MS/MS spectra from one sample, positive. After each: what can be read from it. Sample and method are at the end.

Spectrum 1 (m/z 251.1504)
98.0606|0.10 C5H8NO+
110.0714|0.26 C5H8N3+
125.0710|0.20 C6H9N2O+
167.1181|0.28 C9H15N2O+
178.1340|0.09 C10H16N3+
194.1288|0.05 C10H16N3O+
195.1129|1.00 C10H15N2O2+
251.1497|0.06 C12H19N4O2+ precursor
What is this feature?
Composition C12H19N4O2+; not identified further. Class: Carboxylic acids and derivatives. Confidence 0.97. RT 27 s.

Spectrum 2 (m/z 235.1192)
70.0663|0.07
82.0535|0.09
83.0609|0.07 C4H7N2+
93.0452|0.07 C5H5N2+
110.0716|1.00 C5H8N3+
111.0741|0.06
146.0603|0.10
149.0712|0.04 C8H9N2O+
154.0734|0.05
162.1025|0.15 C9H12N3+
207.1249|0.06 C10H15N4O+
217.1086|0.07 C11H13N4O+
235.1192|0.45 C11H15N4O2+ precursor
Which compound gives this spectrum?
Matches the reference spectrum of Cyclo(his-pro). Formula C11H14N4O2, ion [M+H]+, structure O=C1NC(Cc2cnc[nH]2)C(=O)N2CCCC12. RT 20 s.

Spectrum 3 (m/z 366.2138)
86.0974|0.10 C5H12N+
110.0712|1.00 C5H8N3+
120.0807|0.92 C8H10N+
121.0832|0.09
153.1027|0.10 C8H13N2O+
156.0771|0.10 C6H10N3O2+
166.0615|0.73 C7H8N3O2+
166.0867|0.37 C9H12NO2+
178.1339|0.24 C10H16N3+
199.1082|0.14 C9H15N2O3+
223.1555|0.23 C11H19N4O+
234.1239|0.36 C12H16N3O2+
235.1197|0.27 C11H15N4O2+
251.1509|0.35 C12H19N4O2+
Annotation?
Ion C17H28N5O4+, likely [M+H]+ of C17H27N5O4; structure open. Confidence 0.99. RT 32 s.
Candidates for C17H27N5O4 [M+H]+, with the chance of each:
CC(C)CC(N)C(=O)NC(Cc1cnc[nH]1)C(=O)N1CCCC1C(=O)O, p=0.47
CCC(C)C(N)C(=O)NC(Cc1cnc[nH]1)C(=O)N1CCCC1C(=O)O, p=0.11
not listed, p=0.42

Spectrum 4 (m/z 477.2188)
84.0456|0.14
102.0548|0.23 C4H8NO2+
118.0861|0.16 C5H12NO2+
140.0704|0.24 C7H10NO2+
168.0651|0.14 C8H10NO3+
183.1127|0.39 C9H15N2O2+
185.0927|0.15 C8H13N2O3+
203.1028|1.00 C8H15N2O4+
225.1600|0.14 C12H21N2O2+
229.1192|0.58 C10H17N2O4+
231.0983|0.58 C9H15N2O5+
242.1010|0.25 C9H14N4O4+•
242.1856|0.30
261.0774|0.13 C15H9N4O+
Annotation?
Ion C19H33N4O10+, likely [M+H]+ of C19H32N4O10; structure open. Class: Polypeptides. Confidence 0.96. RT 48 s.
Candidates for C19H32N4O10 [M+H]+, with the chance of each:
CC(C)C(NC(=O)C(CCC(=O)O)NC(=O)C(CCC(=O)O)NC(=O)C(N)C(C)O)C(=O)O (in silico), p=0.14
not listed, p=0.86

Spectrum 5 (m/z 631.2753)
129.1031|0.08 C6H13N2O+
166.0532|0.18 C5H12NO3S+
199.1073|0.19 C9H15N2O3+
209.0897|0.04
240.1331|0.09
263.1058|1.00
264.1084|0.12
265.1042|0.05
351.1648|0.07 C15H27O9+
369.1780|0.08 C16H25N4O6+
374.1378|0.07
567.2762|0.05 C25H39N6O9+
631.2743|0.39 C26H43N6O10S+ precursor
Best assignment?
Ion C26H43N6O10S+, likely [M+H]+ of C26H42N6O10S; structure open. Confidence 0.92. RT 34 s.
Candidates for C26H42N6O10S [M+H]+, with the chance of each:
CS(=O)CCC(NC(=O)C1CCCN1C(=O)C(CCC(=O)O)NC(=O)C(CCCCN)NC(=O)C1CCC(=O)N1)C(=O)O (in silico), p=0.23
not listed, p=0.77

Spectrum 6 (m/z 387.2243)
70.0663|0.21
86.0971|0.04 C5H12N+
128.1073|0.07 C7H14NO+
129.1026|0.07 C6H13N2O+
147.1125|0.04 C6H15N2O2+
173.1282|0.51 C8H17N2O2+
174.1323|0.08
187.1079|1.00 C8H15N2O3+
188.1105|0.10
252.0718|0.05
Which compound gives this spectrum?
Ion C17H31N4O6+, likely [M+H]+ of C17H30N4O6; structure open. Confidence 0.99. RT 45 s.
Candidates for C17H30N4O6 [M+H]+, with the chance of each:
CC(NC(=O)C1CCCN1C(=O)C(NC(=O)C(N)C(C)O)C(C)C)C(=O)O (in silico), p=0.08
CC(C)C(NC(=O)C(N)C(C)O)C(=O)N1CCCC1C(=O)N(C)CC(=O)O, p=0.03
CC(C)CC(NC(=O)C(N)CO)C(=O)N1CCCC1C(=O)NC(C)C(=O)O (in silico), p=0.03
not listed, p=0.86

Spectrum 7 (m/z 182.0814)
77.0396|0.05 C6H5+ phenyl
91.0548|1.00 C7H7+ benzyl/tropylium
92.0576|0.09
95.0496|0.41 C6H7O+ from *c1ccc(O)cc1
105.0446|0.08
107.0496|0.19 C7H7O+ hydroxybenzyl
109.0649|0.04 C7H9O+ from *Cc1ccc(O)cc1
118.0650|0.07 C8H8N+
119.0494|0.53 C8H7O+
120.0534|0.06
123.0443|0.46 C7H7O2+
136.0757|0.52 C8H10NO+ tyrosine immonium
137.0793|0.05
147.0442|0.07 C9H7O2+
What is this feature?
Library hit: Tyrosine; C9H11NO3; [M+H]+; C(=O)(O)C(N)Cc1ccc(O)cc1. A positional isomer or stereoisomer could give the same spectrum. RT 21 s.

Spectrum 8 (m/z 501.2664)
70.0658|0.05 C4H8N+
86.0967|0.10 C5H12N+
157.1335|0.38 C8H17N2O+
185.1284|0.15 C9H17N2O2+
203.1025|0.48 C8H15N2O4+
204.1055|0.04
241.0822|0.15 C10H13N2O5+
261.0764|1.00 C14H13O5+
262.0794|0.14
263.0736|0.06 C6H11N6O6+
283.0922|0.17 C12H15N2O6+
299.1711|0.08
300.1193|0.07 C12H18N3O6+
317.1439|0.07
Annotation?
Ion C21H37N6O8+, likely [M+H]+ of C21H36N6O8; structure open. Confidence 0.99. RT 48 s.

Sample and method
Source: Escherichia coli
Instrument: impact HD
Study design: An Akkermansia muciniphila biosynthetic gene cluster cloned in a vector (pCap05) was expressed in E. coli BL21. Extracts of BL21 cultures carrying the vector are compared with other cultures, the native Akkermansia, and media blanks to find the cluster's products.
This injection: extract: methanol-water (4:1)
Study: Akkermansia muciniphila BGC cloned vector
Tags: Gut microbiome, Akkermansia muciniphila
